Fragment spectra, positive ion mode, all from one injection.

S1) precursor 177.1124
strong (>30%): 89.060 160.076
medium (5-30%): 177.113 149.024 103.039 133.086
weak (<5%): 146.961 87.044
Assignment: The ion is C8H17O4+. (p = 0.91). Elutes at 1.8 min.

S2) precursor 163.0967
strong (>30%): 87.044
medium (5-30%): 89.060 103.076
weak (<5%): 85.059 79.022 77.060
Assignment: Main product ions: 89.060 C4H9O2+, 87.044 C4H7O2+. The ion is C7H15O4+. (p = 1.00). Elutes at 1.8 min.

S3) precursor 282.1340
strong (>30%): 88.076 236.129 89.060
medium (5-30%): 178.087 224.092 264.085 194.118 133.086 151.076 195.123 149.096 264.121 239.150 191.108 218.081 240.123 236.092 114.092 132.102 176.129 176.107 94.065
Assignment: Fragments: 236.129 C13H18NO3+, 178.087 C10H12NO2+, 89.060 C4H9O2+, 88.076 C4H10NO+. C14H20NO5+; most likely C14H19NO5 as [M+H]+. No structure assigned. (p = 0.96). Elutes at 1.8 min.

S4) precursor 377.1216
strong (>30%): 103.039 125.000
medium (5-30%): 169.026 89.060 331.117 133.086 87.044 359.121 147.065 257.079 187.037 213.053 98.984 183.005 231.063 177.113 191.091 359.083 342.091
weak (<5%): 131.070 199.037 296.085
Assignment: Fragments: 169.026 C4H10O5P+, 147.065 C6H11O4+, 125.000 C2H6O4P+, 103.039 C4H7O3+, 89.060 C4H9O2+, 87.044 C4H7O2+. C12H26O11P+; most likely C12H25O11P as [M+H]+. No structure assigned. Class: Organic phosphoric acids and derivatives. (p = 0.97). Elutes at 1.8 min.
Structure candidates for C12H25O11P [M+H]+, most likely first: O=C(O)COCCOCCOCCOCCOCCOP(=O)(O)O (in silico), p=0.18 | something else, p=0.82

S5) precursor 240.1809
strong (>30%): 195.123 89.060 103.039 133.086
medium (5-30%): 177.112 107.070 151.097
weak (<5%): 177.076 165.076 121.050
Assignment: C10H26NO5+; most likely C10H22O5 as [M+NH4]+. No structure assigned. Class: Organooxygen compounds. (p = 0.93). Elutes at 1.8 min.
Structure candidates for C10H22O5 [M+NH4]+, most likely first: 3,6,9,12-Tetraoxatetradecan-1-ol, CCOCCOCCOCCOCCO, p=0.43 | something else, p=0.57

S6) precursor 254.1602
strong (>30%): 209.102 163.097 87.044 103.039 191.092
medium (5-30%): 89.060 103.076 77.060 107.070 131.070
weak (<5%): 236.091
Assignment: C10H24NO6+; most likely C10H20O6 as [M+NH4]+. No structure assigned. (p = 0.96). Elutes at 1.9 min.
Structure candidates for C10H20O6 [M+NH4]+, most likely first: ethyl 2-[2-[2-(2-hydroxyethoxy)ethoxy]ethoxy]acetate, CCOC(=O)COCCOCCOCCO, p=0.23 | something else, p=0.77

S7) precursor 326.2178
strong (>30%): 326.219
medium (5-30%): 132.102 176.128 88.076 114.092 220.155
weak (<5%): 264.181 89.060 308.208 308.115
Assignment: The ion is C14H32NO7+. (p = 0.98). Elutes at 1.9 min.

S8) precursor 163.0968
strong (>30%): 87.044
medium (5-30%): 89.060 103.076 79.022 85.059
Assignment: The ion is C7H15O4+. (p = 1.00). Elutes at 1.9 min.

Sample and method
Source given for the study: environmental samples
Acquired on: Q Exactive
Material: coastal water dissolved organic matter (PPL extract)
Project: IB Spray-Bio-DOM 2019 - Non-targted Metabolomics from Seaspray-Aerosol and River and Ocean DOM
